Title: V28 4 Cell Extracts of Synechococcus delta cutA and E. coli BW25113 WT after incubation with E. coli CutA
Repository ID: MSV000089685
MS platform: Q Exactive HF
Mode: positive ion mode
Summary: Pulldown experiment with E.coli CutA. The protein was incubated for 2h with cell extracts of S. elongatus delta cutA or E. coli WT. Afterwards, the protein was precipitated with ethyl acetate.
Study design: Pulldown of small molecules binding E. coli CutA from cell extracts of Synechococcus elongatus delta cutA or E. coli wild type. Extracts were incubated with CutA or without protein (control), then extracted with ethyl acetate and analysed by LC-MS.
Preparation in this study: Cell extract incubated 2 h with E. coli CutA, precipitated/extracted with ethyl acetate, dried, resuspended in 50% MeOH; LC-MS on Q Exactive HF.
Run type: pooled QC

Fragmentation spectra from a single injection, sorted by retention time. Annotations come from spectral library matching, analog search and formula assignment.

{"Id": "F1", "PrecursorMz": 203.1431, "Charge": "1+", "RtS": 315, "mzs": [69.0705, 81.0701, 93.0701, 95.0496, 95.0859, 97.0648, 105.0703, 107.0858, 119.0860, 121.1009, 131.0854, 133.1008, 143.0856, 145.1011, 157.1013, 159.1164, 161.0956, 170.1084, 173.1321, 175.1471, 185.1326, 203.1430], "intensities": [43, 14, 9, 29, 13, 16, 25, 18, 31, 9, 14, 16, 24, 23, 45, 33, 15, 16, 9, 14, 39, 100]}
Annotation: The ion is C14H19O+.
Peak formulas, by exact mass: m/z 203.1430 C14H19O+ (precursor); m/z 185.1326 C14H17+ (H2O lost); m/z 173.1321 C13H17+ (CH2O lost); m/z 170.1084 C13H14+•; m/z 161.0956 C11H13O+ (C3H6 lost); m/z 159.1164 C12H15+ (C2H4O lost); m/z 157.1013 C12H13+ (C2H6O lost); m/z 145.1011 C11H13+ (C3H6O lost); m/z 143.0856 C11H11+ (C3H8O lost); m/z 133.1008 C10H13+ (C4H6O lost); m/z 131.0854 C10H11+ (C4H8O lost); m/z 121.1009 C9H13+ (C5H6O lost); m/z 119.0860 C9H11+ (C5H8O lost); m/z 107.0858 C8H11+ (C6H8O lost); m/z 105.0703 C8H9+ (C6H10O lost); m/z 97.0648 C6H9O+; m/z 95.0859 C7H11+; m/z 95.0496 C6H7O+; m/z 93.0701 C7H9+; m/z 81.0701 C6H9+; m/z 69.0705 C5H9+

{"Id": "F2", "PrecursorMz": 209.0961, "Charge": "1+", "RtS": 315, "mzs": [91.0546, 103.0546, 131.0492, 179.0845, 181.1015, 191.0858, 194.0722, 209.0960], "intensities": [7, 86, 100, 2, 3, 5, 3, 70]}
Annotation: Likely formula C15H12O ([M+H]+, ion C15H13O+).
Ranked candidates for C15H12O [M+H]+: Chalcone, O=C(C=Cc1ccccc1)c1ccccc1, p=9%; 3,3-diphenylprop-1-en-1-one, O=C=CC(c1ccccc1)c1ccccc1, p=8%; not listed, p=83%
Peak formulas, by exact mass: m/z 209.0960 C15H13O+ (precursor); m/z 191.0858 C15H11+ (H2O lost); m/z 131.0492 C9H7O+ (C6H6 lost); m/z 103.0546 C8H7+; m/z 91.0546 C7H7+

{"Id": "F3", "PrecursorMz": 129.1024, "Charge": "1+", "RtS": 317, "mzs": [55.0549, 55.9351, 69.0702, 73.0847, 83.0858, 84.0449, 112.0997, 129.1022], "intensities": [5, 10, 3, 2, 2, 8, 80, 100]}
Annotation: The ion is C6H13N2O+.
Peak formulas, by exact mass: m/z 129.1022 C6H13N2O+ (precursor); m/z 84.0449 C4H6NO+ (C2H7N lost); m/z 55.0549 C4H7+ (C2H6N2O lost)

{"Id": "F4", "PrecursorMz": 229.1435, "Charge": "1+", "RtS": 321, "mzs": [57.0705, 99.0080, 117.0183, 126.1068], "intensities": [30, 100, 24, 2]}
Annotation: Likely formula C12H20O4 ([M+H]+, ion C12H21O4+). Likely class: Fatty Acyls.
Ranked candidates for C12H20O4 [M+H]+: bis(2-methylpropyl) (E)-but-2-enedioate, CC(C)COC(=O)C=CC(=O)OCC(C)C, p=30%; Dibutyl maleate, CCCCOC(=O)C=CC(=O)OCCCC, p=29%; bis(2-methylpropyl) 2-methylidenepropanedioate, C=C(C(=O)OCC(C)C)C(=O)OCC(C)C, p=5%; not listed, p=36%
Peak formulas, by exact mass: m/z 117.0183 C4H5O4+; m/z 99.0080 C4H3O3+; m/z 57.0705 C4H9+

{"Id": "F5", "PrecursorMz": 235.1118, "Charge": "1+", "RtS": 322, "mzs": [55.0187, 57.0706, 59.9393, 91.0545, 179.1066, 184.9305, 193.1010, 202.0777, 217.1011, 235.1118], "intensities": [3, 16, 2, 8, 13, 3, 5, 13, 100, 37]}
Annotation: Likely formula C17H14O ([M+H]+, ion C17H15O+).
Ranked candidates for C17H14O [M+H]+: CC(=O)C1c2ccccc2C=Cc2ccccc21, p=43%; CC12CC(=O)C(c3ccccc31)c1ccccc12, p=8%; CC(=O)C12CC(c3ccccc31)c1ccccc12, p=5%; CC(=O)c1ccccc1C1C=Cc2ccccc21 (in silico), p=3%; not listed, p=41%
Peak formulas, by exact mass: m/z 235.1118 C17H15O+ (precursor); m/z 217.1011 C17H13+ (H2O lost); m/z 202.0777 C16H10+•; m/z 193.1010 C15H13+ (C2H2O lost); m/z 91.0545 C7H7+

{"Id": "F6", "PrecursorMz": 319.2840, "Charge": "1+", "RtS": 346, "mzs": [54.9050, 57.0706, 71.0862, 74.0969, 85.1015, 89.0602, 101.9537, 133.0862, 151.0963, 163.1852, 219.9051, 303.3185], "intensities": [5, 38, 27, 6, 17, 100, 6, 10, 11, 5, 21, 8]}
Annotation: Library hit: Triethylene Glycol Monododecyl Ether; C18H38O4; [M+H]+; CCCCCCCCCCCCOCCOCCOCCO. Branching and double-bond position are not determined by this spectrum.
Peak formulas, by exact mass: m/z 151.0963 C6H15O4+; m/z 85.1015 C6H13+; m/z 71.0862 C5H11+; m/z 57.0706 C4H9+

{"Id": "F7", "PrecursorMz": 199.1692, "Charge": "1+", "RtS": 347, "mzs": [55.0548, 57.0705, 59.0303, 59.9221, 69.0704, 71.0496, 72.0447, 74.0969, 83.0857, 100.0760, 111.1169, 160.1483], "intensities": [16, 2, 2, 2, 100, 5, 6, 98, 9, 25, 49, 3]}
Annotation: Likely formula C12H22O2 ([M+H]+, ion C12H23O2+).
Peak formulas, by exact mass: m/z 111.1169 C8H15+ (C4H8O2 lost); m/z 83.0857 C6H11+; m/z 71.0496 C4H7O+; m/z 69.0704 C5H9+; m/z 55.0548 C4H7+

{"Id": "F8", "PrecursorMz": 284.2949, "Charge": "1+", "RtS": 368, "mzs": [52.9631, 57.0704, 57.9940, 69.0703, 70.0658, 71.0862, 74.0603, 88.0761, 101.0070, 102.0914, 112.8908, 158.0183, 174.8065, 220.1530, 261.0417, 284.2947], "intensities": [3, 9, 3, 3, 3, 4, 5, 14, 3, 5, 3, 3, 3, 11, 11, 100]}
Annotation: Likely formula C18H37NO ([M+H]+, ion C18H38NO+).
Ranked candidates for C18H37NO [M+H]+: 4-tetradecylmorpholine, CCCCCCCCCCCCCCN1CCOCC1, p=29%; 4-(6-methyltridecyl)morpholine, CCCCCCCC(C)CCCCCN1CCOCC1, p=4%; not listed, p=67%
Peak formulas, by exact mass: m/z 284.2947 C18H38NO+ (precursor); m/z 102.0914 C5H12NO+; m/z 88.0761 C4H10NO+; m/z 74.0603 C3H8NO+; m/z 71.0862 C5H11+; m/z 70.0658 C4H8N+; m/z 69.0703 C5H9+; m/z 57.0704 C4H9+

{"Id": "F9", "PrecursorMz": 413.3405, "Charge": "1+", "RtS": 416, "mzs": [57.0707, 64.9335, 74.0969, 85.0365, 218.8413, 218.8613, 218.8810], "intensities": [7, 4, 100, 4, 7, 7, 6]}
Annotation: No annotation.

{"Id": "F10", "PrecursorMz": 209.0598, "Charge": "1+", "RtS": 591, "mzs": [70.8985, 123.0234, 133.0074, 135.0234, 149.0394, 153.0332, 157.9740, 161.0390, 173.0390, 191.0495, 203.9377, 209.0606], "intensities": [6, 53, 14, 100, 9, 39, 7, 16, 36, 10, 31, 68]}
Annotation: Formula only (level 4): ion C14H9O2+; adduct uncertain.
